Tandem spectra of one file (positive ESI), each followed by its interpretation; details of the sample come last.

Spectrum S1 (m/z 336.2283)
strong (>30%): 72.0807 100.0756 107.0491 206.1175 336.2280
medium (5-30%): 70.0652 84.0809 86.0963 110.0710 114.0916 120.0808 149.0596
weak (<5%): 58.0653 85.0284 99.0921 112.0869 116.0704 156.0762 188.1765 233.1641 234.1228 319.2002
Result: C18H30N3O3+; most likely C18H29N3O3 as [M+H]+. No structure assigned. Likely class: Phenols. RT = 3.2 min.
Possible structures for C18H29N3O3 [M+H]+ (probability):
CC(=O)NCCCCNCCCNC(=O)CCc1ccc(O)cc1 (in silico) 0.20
CC(=O)NCCCNCCCCNC(=O)CCc1ccc(O)cc1 (in silico) 0.03
none of these 0.77
Peaks:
336.2280 precursor
234.1228 C12H16N3O2+
233.1641 C14H21N2O+
206.1175 C12H16NO2+
188.1765 C9H22N3O+
156.0762 C6H10N3O2+
149.0596 C9H9O2+
120.0808 C8H10N+
116.0704 C5H10NO2+
114.0916 C6H12NO+
112.0869 C5H10N3+
110.0710 C5H8N3+
107.0491 C7H7O+
100.0756 C5H10NO+
99.0921 C5H11N2+
86.0963 C5H12N+
85.0284 C4H5O2+
84.0809 C5H10N+
72.0807 C4H10N+
70.0652 C4H8N+
58.0653 C3H8N+

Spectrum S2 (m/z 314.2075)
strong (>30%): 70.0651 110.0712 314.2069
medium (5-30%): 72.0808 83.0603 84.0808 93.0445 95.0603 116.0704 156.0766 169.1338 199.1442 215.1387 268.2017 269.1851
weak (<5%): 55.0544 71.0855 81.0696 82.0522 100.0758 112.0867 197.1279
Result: Best ion formula, uncertain: C15H28N3O4+. RT = 3.4 min.
Peaks:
314.2069 precursor
269.1851 C14H25N2O3+ (loss of CH3NO)
268.2017 C14H26N3O2+ (loss of CH2O2)
215.1387 C10H19N2O3+ (loss of C5H9NO)
199.1442 C10H19N2O2+
197.1279 C10H17N2O2+
169.1338 C9H17N2O+
156.0766 C6H10N3O2+
116.0704 C5H10NO2+
112.0867 C5H10N3+
110.0712 C5H8N3+
95.0603 C5H7N2+
93.0445 C5H5N2+
84.0808 C5H10N+
83.0603 C4H7N2+
81.0696 C6H9+
72.0808 C4H10N+
70.0651 C4H8N+

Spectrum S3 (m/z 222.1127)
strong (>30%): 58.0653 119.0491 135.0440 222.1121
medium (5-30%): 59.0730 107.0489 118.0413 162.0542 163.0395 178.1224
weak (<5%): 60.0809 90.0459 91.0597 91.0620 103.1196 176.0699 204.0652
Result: Ion formula C12H16NO3+; adduct and structure open. RT = 3.3 min.
Peaks:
222.1121 precursor
178.1224 C11H16NO+ (loss of CO2)
176.0699 C10H10NO2+ (loss of C2H6O)
163.0395 C9H7O3+ (loss of C3H9N)
162.0542 C9H8NO2+ (loss of C3H8O)
135.0440 C8H7O2+ (loss of C4H9NO)
119.0491 C8H7O+
118.0413 C8H6O+•
107.0489 C7H7O+
60.0809 C3H10N+
58.0653 C3H8N+

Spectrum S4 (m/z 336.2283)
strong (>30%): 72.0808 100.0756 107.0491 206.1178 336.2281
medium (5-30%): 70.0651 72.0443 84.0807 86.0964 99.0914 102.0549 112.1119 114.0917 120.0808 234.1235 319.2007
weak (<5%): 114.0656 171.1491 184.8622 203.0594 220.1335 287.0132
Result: C18H30N3O3+; most likely C18H29N3O3 as [M+H]+. No structure assigned. Likely class: Phenols. RT = 3.3 min.
Possible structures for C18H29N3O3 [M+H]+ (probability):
CC(=O)NCCCCNCCCNC(=O)CCc1ccc(O)cc1 (in silico) 0.20
CC(=O)NCCCNCCCCNC(=O)CCc1ccc(O)cc1 (in silico) 0.03
none of these 0.77
Peaks:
336.2281 precursor
319.2007 C18H27N2O3+ (loss of NH3)
234.1235 C12H16N3O2+
220.1335 C13H18NO2+
206.1178 C12H16NO2+
171.1491 C9H19N2O+
120.0808 C8H10N+
114.0917 C6H12NO+
114.0656 C4H8N3O+
112.1119 C7H14N+
107.0491 C7H7O+
102.0549 C4H8NO2+
100.0756 C5H10NO+
99.0914 C5H11N2+
86.0964 C5H12N+
84.0807 C5H10N+
72.0808 C4H10N+
72.0443 C3H6NO+
70.0651 C4H8N+

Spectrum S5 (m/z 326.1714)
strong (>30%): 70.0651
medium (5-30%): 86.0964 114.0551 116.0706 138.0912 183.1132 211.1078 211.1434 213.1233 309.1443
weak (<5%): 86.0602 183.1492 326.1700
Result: C15H24N3O5+; most likely C15H23N3O5 as [M+H]+. No structure assigned. RT = 3.3 min.
Peaks:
326.1700 precursor
309.1443 C15H21N2O5+ (loss of NH3)
213.1233 C10H17N2O3+
211.1434 C11H19N2O2+
211.1078 C10H15N2O3+
183.1492 C10H19N2O+
183.1132 C9H15N2O2+
138.0912 C8H12NO+
116.0706 C5H10NO2+
114.0551 C5H8NO2+
86.0964 C5H12N+
86.0602 C4H8NO+
70.0651 C4H8N+

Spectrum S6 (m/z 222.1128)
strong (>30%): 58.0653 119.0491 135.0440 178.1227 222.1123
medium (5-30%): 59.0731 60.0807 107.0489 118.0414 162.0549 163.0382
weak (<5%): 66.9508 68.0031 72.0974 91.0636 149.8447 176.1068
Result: Ion formula C12H16NO3+; adduct and structure open. RT = 3.2 min.
Peaks:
222.1123 precursor
178.1227 C11H16NO+ (loss of CO2)
176.1068 C11H14NO+ (loss of CH2O2)
163.0382 C9H7O3+ (loss of C3H9N)
162.0549 C9H8NO2+ (loss of C3H8O)
135.0440 C8H7O2+ (loss of C4H9NO)
119.0491 C8H7O+
118.0414 C8H6O+•
107.0489 C7H7O+
60.0807 C3H10N+
58.0653 C3H8N+

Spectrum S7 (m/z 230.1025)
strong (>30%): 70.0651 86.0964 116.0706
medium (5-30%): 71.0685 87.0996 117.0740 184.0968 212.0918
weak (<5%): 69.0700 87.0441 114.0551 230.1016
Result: C10H16NO5+; most likely C10H15NO5 as [M+H]+. No structure assigned. Likely class: Carboxylic acids and derivatives. RT = 3.2 min.
Possible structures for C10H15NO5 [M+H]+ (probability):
1-(4-carboxybutanoyl)pyrrolidine-2-carboxylic acid, O=C(O)CCCC(=O)N1CCCC1C(=O)O 0.16
CC(CC(=O)O)C(=O)N1CCCC1C(=O)O 0.16
1-[(3R)-3-carboxybutanoyl]pyrrolidine-2-carboxylic acid, CC(CC(=O)N1CCCC1C(=O)O)C(=O)O 0.16
none of these 0.52
Peaks:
230.1016 precursor
212.0918 C10H14NO4+ (loss of H2O)
184.0968 C9H14NO3+ (loss of CH2O2)
116.0706 C5H10NO2+
87.0441 C4H7O2+
86.0964 C5H12N+
70.0651 C4H8N+

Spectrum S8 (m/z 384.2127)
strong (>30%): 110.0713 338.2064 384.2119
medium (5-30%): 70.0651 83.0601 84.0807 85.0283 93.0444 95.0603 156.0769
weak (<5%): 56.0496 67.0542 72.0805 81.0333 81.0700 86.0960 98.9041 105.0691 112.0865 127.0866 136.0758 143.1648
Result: C18H30N3O6+; most likely C18H29N3O6 as [M+H]+. No structure assigned. Likely class: Carboxylic acids and derivatives. RT = 3.3 min.
Peaks:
384.2119 precursor
338.2064 C17H28N3O4+ (loss of CH2O2)
156.0769 C6H10N3O2+
127.0866 C6H11N2O+
112.0865 C5H10N3+
110.0713 C5H8N3+
105.0691 C8H9+
95.0603 C5H7N2+
93.0444 C5H5N2+
86.0960 C5H12N+
85.0283 C4H5O2+
84.0807 C5H10N+
83.0601 C4H7N2+
72.0805 C4H10N+
70.0651 C4H8N+
67.0542 C5H7+
56.0496 C3H6N+

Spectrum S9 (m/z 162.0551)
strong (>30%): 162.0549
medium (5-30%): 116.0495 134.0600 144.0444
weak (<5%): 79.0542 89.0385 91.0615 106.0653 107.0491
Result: Ion formula C9H8NO2+; adduct and structure open. RT = 3.4 min.
Peaks:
162.0549 precursor
144.0444 C9H6NO+ (loss of H2O)
134.0600 C8H8NO+ (loss of CO)
116.0495 C8H6N+ (loss of CH2O2)
107.0491 C7H7O+ (loss of C2HNO)
106.0653 C7H8N+ (loss of C2O2)
89.0385 C7H5+ (loss of C2H3NO2)
79.0542 C6H7+ (loss of C3HNO2)

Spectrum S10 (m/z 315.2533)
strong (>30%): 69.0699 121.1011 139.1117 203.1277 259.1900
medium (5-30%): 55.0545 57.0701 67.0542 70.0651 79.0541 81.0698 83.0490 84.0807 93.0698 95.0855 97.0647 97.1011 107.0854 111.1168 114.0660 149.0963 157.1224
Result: Level 2: Dibutyl sebacate | C18H34O4 | [M+H]+ | CCCCOC(=O)CCCCCCCCC(=O)OCCCC. (Fatty Acyls). RT = 3.2 min.
Peaks:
259.1900 C14H27O4+ (piece *OC(=O)CCCCCCCCC(=O)OCCCC)
203.1277 C10H19O4+
157.1224 C9H17O2+ (piece *CCCCC(=O)OCCCC)
149.0963 C10H13O+
139.1117 C9H15O+
121.1011 C9H13+
111.1168 C8H15+
107.0854 C8H11+
97.1011 C7H13+
97.0647 C6H9O+
95.0855 C7H11+
93.0698 C7H9+
83.0490 C5H7O+
81.0698 C6H9+
79.0541 C6H7+
69.0699 C5H9+
67.0542 C5H7+
57.0701 C4H9+ (piece *CCCC)
55.0545 C4H7+

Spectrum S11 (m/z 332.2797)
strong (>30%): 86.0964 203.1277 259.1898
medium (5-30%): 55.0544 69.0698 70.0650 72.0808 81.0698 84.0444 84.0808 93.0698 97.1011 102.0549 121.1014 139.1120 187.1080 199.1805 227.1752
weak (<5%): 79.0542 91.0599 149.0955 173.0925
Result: Ion formula C18H38NO4+; adduct and structure open. Likely class: Fatty Acyls. RT = 3.2 min.
Peaks:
259.1898 C14H27O4+ (loss of C4H11N)
203.1277 C10H19O4+
149.0955 C10H13O+
139.1120 C9H15O+
121.1014 C9H13+
97.1011 C7H13+
93.0698 C7H9+
81.0698 C6H9+
79.0542 C6H7+
69.0698 C5H9+
55.0544 C4H7+

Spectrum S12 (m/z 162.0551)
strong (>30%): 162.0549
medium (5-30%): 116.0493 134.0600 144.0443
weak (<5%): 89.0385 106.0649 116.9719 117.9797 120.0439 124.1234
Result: C9H8NO2+; most likely C9H7NO2 as [M+H]+. No structure assigned. Likely class: Quinolines and derivatives. RT = 3.2 min.
Possible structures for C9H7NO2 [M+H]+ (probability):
Quinoline-4,8-diol, Oc1ccnc2c(O)cccc12 0.06
quinoline-2,6-diol, Oc1ccc2nc(O)ccc2c1 0.05
1,5-isoquinolinediol, O=c1[nH]ccc2c(O)cccc12 0.04
4,6-Dihydroxyquinoline, O=c1cc[nH]c2ccc(O)cc12 0.04
none of these 0.81
Peaks:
162.0549 precursor
144.0443 C9H6NO+ (loss of H2O)
134.0600 C8H8NO+ (loss of CO)
120.0439 C7H6NO+ (loss of C2H2O)
116.0493 C8H6N+ (loss of CH2O2)
106.0649 C7H8N+ (loss of C2O2)
89.0385 C7H5+ (loss of C2H3NO2)

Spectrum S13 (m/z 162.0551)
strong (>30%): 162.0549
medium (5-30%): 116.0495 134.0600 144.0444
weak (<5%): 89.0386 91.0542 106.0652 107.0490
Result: Ion formula C9H8NO2+; adduct and structure open. Likely class: Quinolines and derivatives. RT = 3.3 min.
Peaks:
162.0549 precursor
144.0444 C9H6NO+ (loss of H2O)
134.0600 C8H8NO+ (loss of CO)
116.0495 C8H6N+ (loss of CH2O2)
107.0490 C7H7O+ (loss of C2HNO)
106.0652 C7H8N+ (loss of C2O2)
91.0542 C7H7+ (loss of C2HNO2)
89.0386 C7H5+ (loss of C2H3NO2)

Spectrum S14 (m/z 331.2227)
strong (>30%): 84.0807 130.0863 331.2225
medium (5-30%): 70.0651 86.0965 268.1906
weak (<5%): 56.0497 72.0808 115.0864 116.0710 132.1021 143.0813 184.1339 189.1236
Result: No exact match. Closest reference: Lys-C8:0, CCCCCCCC(=O)NC(CCCCN)C(=O)O ([M+H]+ 273.2173), shifted by +58.0055 (+C2H2O2). Ion C16H31N2O5+, neutral C16H30N2O5. The formula is firmer than the structure. RT = 3.3 min.
Peaks:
331.2225 precursor
268.1906 C15H26NO3+ (loss of CH5NO2)
184.1339 C10H18NO2+
130.0863 C6H12NO2+
116.0710 C5H10NO2+
86.0965 C5H12N+
84.0807 C5H10N+
72.0808 C4H10N+
70.0651 C4H8N+

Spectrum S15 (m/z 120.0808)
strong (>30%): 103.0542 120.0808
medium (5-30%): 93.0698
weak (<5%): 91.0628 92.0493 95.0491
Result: Ion formula C8H10N+; adduct and structure open. RT = 3.4 min.
Peaks:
120.0808 precursor
103.0542 C8H7+ (loss of NH3)
93.0698 C7H9+ (loss of HCN)
92.0493 C6H6N+ (loss of C2H4)

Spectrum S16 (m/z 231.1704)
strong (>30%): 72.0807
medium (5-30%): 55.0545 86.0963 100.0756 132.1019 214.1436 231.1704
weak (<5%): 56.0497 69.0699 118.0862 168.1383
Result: C11H23N2O3+; most likely C11H22N2O3 as [M+H]+. No structure assigned. Likely class: Carboxylic acids and derivatives. RT = 3.3 min.
Possible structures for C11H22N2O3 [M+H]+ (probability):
Valylleucine, CC(C)CC(NC(=O)C(N)C(C)C)C(=O)O 0.15
ValylIsoleucine, CCC(C)C(NC(=O)C(N)C(C)C)C(=O)O 0.09
none of these 0.76
Peaks:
231.1704 precursor
214.1436 C11H20NO3+ (loss of NH3)
168.1383 C10H18NO+ (loss of CH5NO2)
132.1019 C6H14NO2+ (loss of C5H9NO)
100.0756 C5H10NO+
86.0963 C5H12N+
72.0807 C4H10N+
55.0545 C4H7+

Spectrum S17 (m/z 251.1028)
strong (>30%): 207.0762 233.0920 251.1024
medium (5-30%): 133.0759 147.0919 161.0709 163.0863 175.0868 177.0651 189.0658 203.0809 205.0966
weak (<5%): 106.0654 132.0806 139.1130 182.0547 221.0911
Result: Ion formula C12H15N2O4+; adduct and structure open. RT = 3.2 min.
Peaks:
251.1024 precursor
233.0920 C12H13N2O3+ (loss of H2O)
221.0911 C11H13N2O3+ (loss of CH2O)
207.0762 C10H11N2O3+ (loss of C2H4O)
205.0966 C11H13N2O2+ (loss of CH2O2)
203.0809 C11H11N2O2+ (loss of CH4O2)
189.0658 C10H9N2O2+ (loss of C2H6O2)
177.0651 C9H9N2O2+ (loss of C3H6O2)
175.0868 C10H11N2O+ (loss of C2H4O3)
163.0863 C9H11N2O+ (loss of C3H4O3)
161.0709 C9H9N2O+ (loss of C3H6O3)
147.0919 C9H11N2+
133.0759 C8H9N2+
132.0806 C9H10N+
106.0654 C7H8N+

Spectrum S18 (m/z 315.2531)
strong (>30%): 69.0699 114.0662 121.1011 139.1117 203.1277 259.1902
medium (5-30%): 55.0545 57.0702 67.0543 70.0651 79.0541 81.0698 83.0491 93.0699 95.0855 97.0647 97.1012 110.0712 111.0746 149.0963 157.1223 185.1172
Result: C18H34O4, seen as [M+H]+. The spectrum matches Dibutyl sebacate, C(CCCCCCCC(=O)OCCCC)C(=O)OCCCC (MSI level 2). Compound class: Fatty Acyls. RT = 3.3 min.
Peaks:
259.1902 C14H27O4+ (piece *OC(=O)CCCCCCCCC(=O)OCCCC)
203.1277 C10H19O4+
185.1172 C10H17O3+
157.1223 C9H17O2+ (piece *CCCCC(=O)OCCCC)
149.0963 C10H13O+
139.1117 C9H15O+
121.1011 C9H13+
97.1012 C7H13+
97.0647 C6H9O+
95.0855 C7H11+
93.0699 C7H9+
83.0491 C5H7O+
81.0698 C6H9+
79.0541 C6H7+
69.0699 C5H9+
67.0543 C5H7+
57.0702 C4H9+ (piece *CCCC)
55.0545 C4H7+

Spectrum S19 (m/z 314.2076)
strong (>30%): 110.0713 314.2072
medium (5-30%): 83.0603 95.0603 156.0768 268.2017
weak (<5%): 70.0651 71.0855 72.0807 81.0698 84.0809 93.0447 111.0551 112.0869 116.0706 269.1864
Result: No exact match. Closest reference: a known compound, CCCCCCCCC(=O)NC(Cc1c[nH]cn1)C(=O)O ([M+H]+ 296.1969), shifted by +18.0106 (+H2O). Ion formula C15H28N3O4+. Reads as water added: a hydrated form, or a less dehydrated ion of the same compound. The formula is firmer than the structure. RT = 3.3 min.
Peaks:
314.2072 precursor
269.1864 C14H25N2O3+ (loss of CH3NO)
268.2017 C14H26N3O2+ (loss of CH2O2)
156.0768 C6H10N3O2+
116.0706 C5H10NO2+
112.0869 C5H10N3+
111.0551 C5H7N2O+
110.0713 C5H8N3+
95.0603 C5H7N2+
93.0447 C5H5N2+
84.0809 C5H10N+
83.0603 C4H7N2+
81.0698 C6H9+
72.0807 C4H10N+
70.0651 C4H8N+

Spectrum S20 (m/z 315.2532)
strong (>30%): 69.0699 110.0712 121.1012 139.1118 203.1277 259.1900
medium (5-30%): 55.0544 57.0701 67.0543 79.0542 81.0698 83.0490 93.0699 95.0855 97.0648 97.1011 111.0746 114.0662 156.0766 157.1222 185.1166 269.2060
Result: [M+H]+ of C18H34O4. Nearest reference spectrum Dibutyl sebacate, CCCCOC(=O)CCCCCCCCC(=O)OCCCC; the fit is partial, so an isomer is as likely. Compound class: Lipids and lipid-like molecules > Fatty Acyls. RT = 3.3 min.
Peaks:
259.1900 C14H27O4+ (loss of C4H8)
203.1277 C10H19O4+
185.1166 C10H17O3+
157.1222 C9H17O2+
139.1118 C9H15O+
121.1012 C9H13+
97.1011 C7H13+
97.0648 C6H9O+
95.0855 C7H11+
93.0699 C7H9+
83.0490 C5H7O+
81.0698 C6H9+
79.0542 C6H7+
69.0699 C5H9+
67.0543 C5H7+
57.0701 C4H9+
55.0544 C4H7+

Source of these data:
Organism: Mus musculus
Acquired on: Q Exactive
Preparation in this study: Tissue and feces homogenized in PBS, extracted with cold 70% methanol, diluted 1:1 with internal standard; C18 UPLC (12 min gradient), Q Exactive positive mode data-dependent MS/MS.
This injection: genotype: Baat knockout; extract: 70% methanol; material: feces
Study: BAAT knockout mouse metabolome
Keywords: Mouse, bile acid, BAAT
